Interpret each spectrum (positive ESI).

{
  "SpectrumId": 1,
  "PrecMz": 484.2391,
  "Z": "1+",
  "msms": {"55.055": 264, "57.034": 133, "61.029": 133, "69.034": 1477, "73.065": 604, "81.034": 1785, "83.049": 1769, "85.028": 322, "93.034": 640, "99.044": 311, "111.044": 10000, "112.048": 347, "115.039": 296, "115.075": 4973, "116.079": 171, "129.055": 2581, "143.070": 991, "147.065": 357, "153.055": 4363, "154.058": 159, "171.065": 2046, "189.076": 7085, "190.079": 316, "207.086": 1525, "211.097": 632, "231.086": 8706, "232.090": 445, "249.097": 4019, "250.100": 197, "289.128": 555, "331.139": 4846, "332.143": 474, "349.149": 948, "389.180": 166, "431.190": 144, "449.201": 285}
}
Ion C20H38NO12+, likely [M+NH4]+ of C20H34O12; structure open. (p = 1.00). It comes off at 228 s.
Peaks:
  69.034 C4H5O+
  73.065 C4H9O+
  81.034 C5H5O+
  83.049 C5H7O+
  93.034 C6H5O+
  111.044 C6H7O2+
  115.075 C6H11O2+
  129.055 C6H9O3+
  143.070 C7H11O3+
  153.055 C8H9O3+
  171.065 C8H11O4+
  189.076 C8H13O5+
  207.086 C8H15O6+
  211.097 C11H15O4+
  231.086 C10H15O6+
  249.097 C10H17O7+
  289.128 C13H21O7+
  349.149 C15H25O9+

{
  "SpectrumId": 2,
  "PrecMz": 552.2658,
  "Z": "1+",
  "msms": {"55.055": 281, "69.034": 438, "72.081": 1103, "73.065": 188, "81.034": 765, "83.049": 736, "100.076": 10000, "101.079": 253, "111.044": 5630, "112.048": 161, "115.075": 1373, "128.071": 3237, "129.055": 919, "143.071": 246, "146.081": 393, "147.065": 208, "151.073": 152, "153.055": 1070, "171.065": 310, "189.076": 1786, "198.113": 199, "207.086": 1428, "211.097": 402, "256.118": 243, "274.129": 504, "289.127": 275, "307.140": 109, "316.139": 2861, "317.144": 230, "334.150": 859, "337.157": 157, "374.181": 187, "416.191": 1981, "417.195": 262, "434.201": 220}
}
Ion C24H42NO13+, likely [M+H]+ of C24H41NO13; structure open. (p = 0.95). It comes off at 240 s.
Peaks:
  69.034 C4H5O+
  72.081 C4H10N+
  81.034 C5H5O+
  83.049 C5H7O+
  100.076 C5H10NO+
  111.044 C6H7O2+
  115.075 C6H11O2+
  128.071 C6H10NO2+
  129.055 C6H9O3+
  153.055 C8H9O3+
  189.076 C8H13O5+
  207.086 C8H15O6+
  211.097 C11H15O4+
  274.129 C12H20NO6+
  316.139 C14H22NO7+
  334.150 C14H24NO8+
  416.191 C19H30NO9+

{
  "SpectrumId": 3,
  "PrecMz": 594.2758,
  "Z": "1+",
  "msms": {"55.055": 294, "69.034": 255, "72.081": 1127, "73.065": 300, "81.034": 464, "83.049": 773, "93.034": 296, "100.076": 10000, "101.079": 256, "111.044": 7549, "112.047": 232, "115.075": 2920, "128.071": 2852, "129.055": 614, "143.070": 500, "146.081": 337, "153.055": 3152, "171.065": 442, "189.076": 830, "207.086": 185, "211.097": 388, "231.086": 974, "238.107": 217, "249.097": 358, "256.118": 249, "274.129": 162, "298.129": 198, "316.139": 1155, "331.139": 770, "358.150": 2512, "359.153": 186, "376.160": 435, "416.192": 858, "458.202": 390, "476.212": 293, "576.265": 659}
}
Composition C26H44NO14+; not identified further. (p = 0.94). It comes off at 262 s.
Peaks:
  72.081 C4H10N+
  81.034 C5H5O+
  83.049 C5H7O+
  100.076 C5H10NO+
  111.044 C6H7O2+
  115.075 C6H11O2+
  128.071 C6H10NO2+
  129.055 C6H9O3+
  143.070 C7H11O3+
  153.055 C8H9O3+
  171.065 C8H11O4+
  189.076 C8H13O5+
  231.086 C10H15O6+
  316.139 C14H22NO7+
  331.139 C15H23O8+
  358.150 C16H24NO8+
  376.160 C16H26NO9+
  416.192 C19H30NO9+
  576.265 C26H42NO13+ loss of H2O

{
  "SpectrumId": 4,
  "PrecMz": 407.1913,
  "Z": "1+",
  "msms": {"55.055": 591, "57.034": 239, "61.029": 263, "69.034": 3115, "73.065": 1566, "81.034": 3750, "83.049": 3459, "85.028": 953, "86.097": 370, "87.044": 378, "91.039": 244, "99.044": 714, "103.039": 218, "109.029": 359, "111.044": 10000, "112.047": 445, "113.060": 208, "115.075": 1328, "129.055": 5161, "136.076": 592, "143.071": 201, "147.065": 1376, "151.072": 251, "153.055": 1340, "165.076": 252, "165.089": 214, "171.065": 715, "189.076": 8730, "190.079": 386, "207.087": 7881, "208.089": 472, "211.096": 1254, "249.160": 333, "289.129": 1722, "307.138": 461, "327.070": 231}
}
Composition C18H31O10+; not identified further. (p = 0.99). It comes off at 197 s.
Peaks:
  55.055 C4H7+
  69.034 C4H5O+
  73.065 C4H9O+
  81.034 C5H5O+
  83.049 C5H7O+
  85.028 C4H5O2+
  99.044 C5H7O2+
  111.044 C6H7O2+
  115.075 C6H11O2+
  129.055 C6H9O3+
  147.065 C6H11O4+
  153.055 C8H9O3+
  171.065 C8H11O4+
  189.076 C8H13O5+
  207.087 C8H15O6+
  211.096 C11H15O4+
  289.129 C13H21O7+
  307.138 C13H23O8+

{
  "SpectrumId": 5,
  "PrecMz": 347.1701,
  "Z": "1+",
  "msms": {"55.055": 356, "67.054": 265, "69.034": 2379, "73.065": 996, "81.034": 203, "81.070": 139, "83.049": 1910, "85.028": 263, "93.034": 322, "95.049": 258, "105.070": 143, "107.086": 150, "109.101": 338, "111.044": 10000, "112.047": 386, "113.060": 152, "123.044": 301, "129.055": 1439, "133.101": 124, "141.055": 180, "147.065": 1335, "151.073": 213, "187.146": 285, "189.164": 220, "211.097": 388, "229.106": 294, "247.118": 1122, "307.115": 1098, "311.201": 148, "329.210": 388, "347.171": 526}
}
Composition C16H27O8+; not identified further. (p = 0.99). It comes off at 168 s.
Peaks:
  69.034 C4H5O+
  73.065 C4H9O+
  83.049 C5H7O+
  111.044 C6H7O2+
  129.055 C6H9O3+
  147.065 C6H11O4+
  247.118 C11H19O6+
  347.171 C16H27O8+ precursor

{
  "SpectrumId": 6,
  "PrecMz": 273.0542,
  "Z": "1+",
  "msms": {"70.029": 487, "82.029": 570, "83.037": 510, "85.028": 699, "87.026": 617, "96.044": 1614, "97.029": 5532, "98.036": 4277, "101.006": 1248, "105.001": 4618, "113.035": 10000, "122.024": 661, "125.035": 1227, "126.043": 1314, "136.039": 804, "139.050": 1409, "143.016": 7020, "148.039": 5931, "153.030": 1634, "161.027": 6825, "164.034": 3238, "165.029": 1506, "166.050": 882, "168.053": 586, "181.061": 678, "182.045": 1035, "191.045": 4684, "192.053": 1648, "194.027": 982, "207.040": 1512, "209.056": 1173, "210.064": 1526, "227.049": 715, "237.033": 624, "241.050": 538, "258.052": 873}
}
Ion formula probably C10H13N2O5S+. (p = 0.78). It comes off at 28 s.
Peaks:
  70.029 C3H4NO+
  82.029 C4H4NO+
  85.028 C4H5O2+
  87.026 C4H7S+
  96.044 C5H6NO+
  97.029 C5H5O2+
  101.006 C4H5OS+
  105.001 C3H5O2S+
  113.035 C4H5N2O2+
  122.024 C6H4NO2+
  125.035 C5H5N2O2+
  126.043 C5H6N2O2+•
  136.039 C7H6NO2+
  139.050 C6H7N2O2+
  143.016 C6H7O2S+
  148.039 C8H6NO2+
  153.030 C6H5N2O3+
  161.027 C6H9O3S+
  164.034 C8H6NO3+
  165.029 C7H5N2O3+
  166.050 C8H8NO3+
  181.061 C8H9N2O3+ loss of C2H4O2S
  182.045 C8H8NO4+ loss of C2H5NOS
  191.045 C9H7N2O3+ loss of CH6O2S
  192.053 C9H8N2O3+•
  194.027 C9H8NO2S+ loss of CH5NO3
  207.040 C9H7N2O4+ loss of CH6OS
  209.056 C9H9N2O4+ loss of CH4OS
  210.064 C9H10N2O4+•
  227.049 C9H11N2O3S+ loss of CH2O2
  237.033 C10H9N2O3S+ loss of 2 H2O

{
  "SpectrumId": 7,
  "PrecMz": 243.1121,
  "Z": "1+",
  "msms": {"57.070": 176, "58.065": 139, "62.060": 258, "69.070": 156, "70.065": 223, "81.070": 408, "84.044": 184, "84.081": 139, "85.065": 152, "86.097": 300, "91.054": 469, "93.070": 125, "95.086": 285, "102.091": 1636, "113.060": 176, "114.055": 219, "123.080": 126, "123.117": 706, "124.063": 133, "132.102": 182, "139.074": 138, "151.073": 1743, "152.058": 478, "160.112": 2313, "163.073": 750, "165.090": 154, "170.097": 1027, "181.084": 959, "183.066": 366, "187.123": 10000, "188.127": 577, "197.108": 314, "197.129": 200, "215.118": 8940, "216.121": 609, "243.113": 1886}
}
Composition C14H15N2O2+; not identified further. (p = 0.99). It comes off at 145 s.
Peaks:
  81.070 C6H9+
  91.054 C7H7+
  160.112 C11H14N+ loss of C3HNO2
  170.097 C12H12N+ loss of C2H3NO2
  187.123 C12H15N2+ loss of C2O2
  215.118 C13H15N2O+ loss of CO
  243.113 C14H15N2O2+ precursor
Candidates, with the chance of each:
  0.07 cyclo(6,7-en-Pro-Phe), O=C1NC(Cc2ccccc2)C(=O)N2CCC=C12 as [M+H]+
  0.03 Penicillatide B, O=C1NC(O)(Cc2ccccc2)C(=O)N2CCCC12 as [M+H-H2O]+
  0.90 not listed

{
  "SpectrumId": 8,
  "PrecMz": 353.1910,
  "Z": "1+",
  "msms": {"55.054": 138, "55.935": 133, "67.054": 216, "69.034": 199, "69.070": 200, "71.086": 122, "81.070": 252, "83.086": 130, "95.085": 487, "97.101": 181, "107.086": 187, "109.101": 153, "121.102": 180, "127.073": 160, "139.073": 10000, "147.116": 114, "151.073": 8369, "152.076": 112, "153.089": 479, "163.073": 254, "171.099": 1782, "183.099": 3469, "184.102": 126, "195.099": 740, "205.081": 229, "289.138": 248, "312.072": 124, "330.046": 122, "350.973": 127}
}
No annotation. It comes off at 40 s.

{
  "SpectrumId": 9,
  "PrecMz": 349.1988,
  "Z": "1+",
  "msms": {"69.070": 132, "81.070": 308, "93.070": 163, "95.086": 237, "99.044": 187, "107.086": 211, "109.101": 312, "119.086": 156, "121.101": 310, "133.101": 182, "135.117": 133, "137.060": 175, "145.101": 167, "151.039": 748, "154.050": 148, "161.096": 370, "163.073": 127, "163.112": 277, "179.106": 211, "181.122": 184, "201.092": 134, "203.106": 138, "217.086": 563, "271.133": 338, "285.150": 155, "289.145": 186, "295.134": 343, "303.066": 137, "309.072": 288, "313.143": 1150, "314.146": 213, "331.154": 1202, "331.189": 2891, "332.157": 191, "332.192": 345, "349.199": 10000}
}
Ion C18H30NaO5+, likely [M+Na]+ of C18H30O5; structure open. (p = 0.92). It comes off at 251 s.
Peaks:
  69.070 C5H9+
  81.070 C6H9+
  93.070 C7H9+
  95.086 C7H11+
  99.044 C5H7O2+
  107.086 C8H11+
  109.101 C8H13+
  119.086 C9H11+
  133.101 C10H13+
  135.117 C10H15+
  137.060 C8H9O2+
  145.101 C11H13+
  151.039 C8H7O3+
  161.096 C11H13O+
  163.073 C8H12NaO2+
  163.112 C11H15O+
  179.106 C11H15O2+
  181.122 C11H17O2+
  331.189 C18H28NaO4+ loss of H2O
  349.199 C18H30NaO5+ precursor

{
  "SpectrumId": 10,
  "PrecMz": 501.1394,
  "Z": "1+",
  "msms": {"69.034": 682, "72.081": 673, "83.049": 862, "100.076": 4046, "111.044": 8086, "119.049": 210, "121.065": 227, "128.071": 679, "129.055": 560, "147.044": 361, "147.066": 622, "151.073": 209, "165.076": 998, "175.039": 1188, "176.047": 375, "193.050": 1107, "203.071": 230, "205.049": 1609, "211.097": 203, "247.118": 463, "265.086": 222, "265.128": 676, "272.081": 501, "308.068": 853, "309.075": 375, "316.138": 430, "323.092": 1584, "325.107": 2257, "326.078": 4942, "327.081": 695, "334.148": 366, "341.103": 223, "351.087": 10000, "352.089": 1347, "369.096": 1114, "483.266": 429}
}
Composition C25H25O11+; not identified further. (p = 0.93). It comes off at 223 s.
Peaks:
  69.034 C4H5O+
  83.049 C5H7O+
  111.044 C6H7O2+
  129.055 C6H9O3+
  147.066 C6H11O4+
  165.076 C6H13O5+
  175.039 C10H7O3+
  193.050 C10H9O4+
  205.049 C11H9O4+
  323.092 C19H15O5+
  325.107 C19H17O5+
  326.078 C18H14O6+•
  351.087 C20H15O6+

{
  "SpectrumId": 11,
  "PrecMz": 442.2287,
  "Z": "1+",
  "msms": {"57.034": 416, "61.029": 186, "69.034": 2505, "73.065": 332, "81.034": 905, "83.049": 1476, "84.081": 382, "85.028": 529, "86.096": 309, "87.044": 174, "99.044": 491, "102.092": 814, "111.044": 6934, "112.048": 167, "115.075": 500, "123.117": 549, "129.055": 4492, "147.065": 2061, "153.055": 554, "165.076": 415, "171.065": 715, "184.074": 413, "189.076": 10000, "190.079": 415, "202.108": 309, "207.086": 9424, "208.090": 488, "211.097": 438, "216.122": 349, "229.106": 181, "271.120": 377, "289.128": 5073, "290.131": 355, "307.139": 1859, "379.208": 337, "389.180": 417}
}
Ion C18H36NO11+, likely [M+NH4]+ of C18H32O11; structure open. (p = 1.00). It comes off at 199 s.
Peaks:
  57.034 C3H5O+
  69.034 C4H5O+
  81.034 C5H5O+
  83.049 C5H7O+
  85.028 C4H5O2+
  99.044 C5H7O2+
  111.044 C6H7O2+
  115.075 C6H11O2+
  123.117 C9H15+
  129.055 C6H9O3+
  147.065 C6H11O4+
  153.055 C8H9O3+
  165.076 C6H13O5+
  171.065 C8H11O4+
  189.076 C8H13O5+
  207.086 C8H15O6+
  211.097 C11H15O4+
  307.139 C13H23O8+
  389.180 C18H29O9+ loss of 2 H2O + NH3

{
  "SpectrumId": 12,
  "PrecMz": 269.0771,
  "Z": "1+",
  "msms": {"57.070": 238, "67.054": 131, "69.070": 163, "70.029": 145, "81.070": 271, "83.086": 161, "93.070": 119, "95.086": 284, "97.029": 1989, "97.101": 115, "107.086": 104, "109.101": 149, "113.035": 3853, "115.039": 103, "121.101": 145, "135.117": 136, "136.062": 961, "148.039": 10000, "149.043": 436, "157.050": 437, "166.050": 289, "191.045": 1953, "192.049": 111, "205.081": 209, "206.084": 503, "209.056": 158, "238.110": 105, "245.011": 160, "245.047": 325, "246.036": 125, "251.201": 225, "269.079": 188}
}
Composition C11H13N2O6+; not identified further. (p = 0.93). It comes off at 69 s.
Peaks:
  97.029 C5H5O2+
  113.035 C4H5N2O2+
  148.039 C8H6NO2+
  157.050 C7H9O4+
  191.045 C9H7N2O3+ loss of C2H6O3
  269.079 C11H13N2O6+ precursor
Candidates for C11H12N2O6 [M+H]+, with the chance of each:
  0.06 C=C1OC(n2ccc(=O)[nH]c2=O)C(O)C1OC(C)=O
  0.04 CC(=O)OC1C2COc3nc(=O)ccn3C(O2)C1O
  0.90 not listed

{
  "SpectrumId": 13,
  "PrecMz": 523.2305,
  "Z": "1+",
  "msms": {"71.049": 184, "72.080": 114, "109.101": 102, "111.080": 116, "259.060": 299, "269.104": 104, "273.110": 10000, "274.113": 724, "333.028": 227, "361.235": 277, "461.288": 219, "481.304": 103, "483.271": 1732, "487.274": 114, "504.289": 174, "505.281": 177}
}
Composition C28H36NaO8+; not identified further. (p = 0.91). It comes off at 268 s.
Peaks:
  273.110 C14H18NaO4+

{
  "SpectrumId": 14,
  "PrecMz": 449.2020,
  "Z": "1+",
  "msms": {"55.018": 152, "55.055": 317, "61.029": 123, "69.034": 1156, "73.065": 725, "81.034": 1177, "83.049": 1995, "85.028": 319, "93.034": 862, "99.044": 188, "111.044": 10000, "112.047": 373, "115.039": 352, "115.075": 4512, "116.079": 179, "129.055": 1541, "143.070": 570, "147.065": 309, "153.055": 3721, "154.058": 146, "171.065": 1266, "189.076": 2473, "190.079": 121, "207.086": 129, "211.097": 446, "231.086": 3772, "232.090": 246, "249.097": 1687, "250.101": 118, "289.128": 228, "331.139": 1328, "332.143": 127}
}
Ion C20H33O11+, likely [M+H]+ of C20H32O11; structure open. (p = 0.98). It comes off at 228 s.
Peaks:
  69.034 C4H5O+
  73.065 C4H9O+
  81.034 C5H5O+
  83.049 C5H7O+
  93.034 C6H5O+
  111.044 C6H7O2+
  115.075 C6H11O2+
  129.055 C6H9O3+
  143.070 C7H11O3+
  153.055 C8H9O3+
  171.065 C8H11O4+
  189.076 C8H13O5+
  211.097 C11H15O4+
  231.086 C10H15O6+
  249.097 C10H17O7+
  331.139 C15H23O8+

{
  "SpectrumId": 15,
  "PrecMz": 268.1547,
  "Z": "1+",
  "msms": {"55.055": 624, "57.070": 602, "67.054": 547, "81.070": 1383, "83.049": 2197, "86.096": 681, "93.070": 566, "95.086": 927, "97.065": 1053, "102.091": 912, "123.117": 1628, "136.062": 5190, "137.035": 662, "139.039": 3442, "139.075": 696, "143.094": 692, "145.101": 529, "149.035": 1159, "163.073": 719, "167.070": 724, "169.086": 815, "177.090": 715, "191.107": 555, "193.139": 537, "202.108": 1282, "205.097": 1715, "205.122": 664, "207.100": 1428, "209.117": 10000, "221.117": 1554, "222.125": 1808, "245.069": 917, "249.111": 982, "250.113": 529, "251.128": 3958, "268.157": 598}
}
Ion C14H22NO4+, likely [M+NH4]+ of C14H18O4; structure open. (p = 0.99). It comes off at 206 s.
Peaks:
  55.055 C4H7+
  57.070 C4H9+
  67.054 C5H7+
  81.070 C6H9+
  83.049 C5H7O+
  93.070 C7H9+
  95.086 C7H11+
  97.065 C6H9O+
  123.117 C9H15+
  139.039 C7H7O3+
  139.075 C8H11O2+
  145.101 C11H13+
  167.070 C9H11O3+
  169.086 C9H13O3+ loss of C5H9NO
  191.107 C12H15O2+ loss of C2H7NO2
  202.108 C9H16NO4+ loss of C5H6
  205.122 C13H17O2+ loss of CH5NO2
  209.117 C12H17O3+ loss of C2H5NO
  221.117 C13H17O3+ loss of CH5NO
  222.125 C13H18O3+•
  251.128 C14H19O4+ loss of NH3
  268.157 C14H22NO4+ precursor

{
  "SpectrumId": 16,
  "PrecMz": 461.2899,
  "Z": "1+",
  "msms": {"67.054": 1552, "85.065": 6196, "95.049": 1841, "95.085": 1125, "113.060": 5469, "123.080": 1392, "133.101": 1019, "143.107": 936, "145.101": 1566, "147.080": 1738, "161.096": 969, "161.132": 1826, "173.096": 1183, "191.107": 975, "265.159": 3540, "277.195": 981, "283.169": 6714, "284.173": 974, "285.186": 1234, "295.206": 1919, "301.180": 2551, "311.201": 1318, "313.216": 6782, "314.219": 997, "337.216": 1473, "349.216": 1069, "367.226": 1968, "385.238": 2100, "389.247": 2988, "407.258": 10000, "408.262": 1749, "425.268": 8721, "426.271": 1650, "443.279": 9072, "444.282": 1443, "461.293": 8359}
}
Unknown. It comes off at 267 s.

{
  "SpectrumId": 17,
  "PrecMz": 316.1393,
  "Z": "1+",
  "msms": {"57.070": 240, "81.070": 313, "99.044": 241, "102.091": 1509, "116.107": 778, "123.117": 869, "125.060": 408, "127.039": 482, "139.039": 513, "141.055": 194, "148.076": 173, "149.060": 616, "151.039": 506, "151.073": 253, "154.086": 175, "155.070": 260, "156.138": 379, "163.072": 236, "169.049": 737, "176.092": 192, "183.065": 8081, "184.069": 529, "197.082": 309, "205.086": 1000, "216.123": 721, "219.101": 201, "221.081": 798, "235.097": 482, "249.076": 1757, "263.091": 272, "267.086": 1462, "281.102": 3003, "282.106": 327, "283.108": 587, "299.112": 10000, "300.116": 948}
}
Composition C14H22NO7+; not identified further. (p = 1.00). It comes off at 189 s.
Peaks:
  123.117 C9H15+
  125.060 C7H9O2+
  127.039 C6H7O3+
  139.039 C7H7O3+
  149.060 C9H9O2+
  151.039 C8H7O3+
  169.049 C8H9O4+
  183.065 C9H11O4+
  205.086 C12H13O3+
  216.123 C10H18NO4+
  221.081 C12H13O4+ loss of C2H9NO3
  235.097 C13H15O4+ loss of CH7NO3
  249.076 C13H13O5+ loss of CH9NO2
  267.086 C13H15O6+ loss of CH7NO
  281.102 C14H17O6+ loss of H2O + NH3
  299.112 C14H19O7+ loss of NH3

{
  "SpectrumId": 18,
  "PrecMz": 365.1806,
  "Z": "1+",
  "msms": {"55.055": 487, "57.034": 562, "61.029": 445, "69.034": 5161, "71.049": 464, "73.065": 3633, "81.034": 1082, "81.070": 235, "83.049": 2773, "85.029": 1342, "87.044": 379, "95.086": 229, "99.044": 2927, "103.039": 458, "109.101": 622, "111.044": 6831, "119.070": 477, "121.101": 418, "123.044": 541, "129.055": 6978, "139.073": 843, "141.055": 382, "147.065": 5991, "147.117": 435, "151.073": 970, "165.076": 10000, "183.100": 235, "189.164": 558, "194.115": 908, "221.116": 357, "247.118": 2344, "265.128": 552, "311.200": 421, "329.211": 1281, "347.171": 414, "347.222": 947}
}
Ion C16H29O9+, likely [M+H]+ of C16H28O9; structure open. (p = 0.77). It comes off at 168 s.
Peaks:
  55.055 C4H7+
  57.034 C3H5O+
  61.029 C2H5O2+
  69.034 C4H5O+
  71.049 C4H7O+
  73.065 C4H9O+
  81.034 C5H5O+
  83.049 C5H7O+
  85.029 C4H5O2+
  99.044 C5H7O2+
  103.039 C4H7O3+
  109.101 C8H13+
  111.044 C6H7O2+
  119.070 C5H11O3+
  123.044 C7H7O2+
  129.055 C6H9O3+
  147.065 C6H11O4+
  147.117 C11H15+
  165.076 C6H13O5+
  189.164 C14H21+
  247.118 C11H19O6+
  265.128 C11H21O7+
  347.171 C16H27O8+ loss of H2O

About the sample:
Source: Alternaria
Instrument: Q Exactive
Preparation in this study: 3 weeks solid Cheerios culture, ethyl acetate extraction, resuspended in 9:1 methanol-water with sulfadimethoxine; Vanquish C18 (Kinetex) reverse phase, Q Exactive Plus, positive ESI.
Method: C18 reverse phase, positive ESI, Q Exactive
Extract: ethyl acetate
Material: fungal culture extract
Time: 3 weeks
Dataset: Chemical and Genetic Fungal Diversity
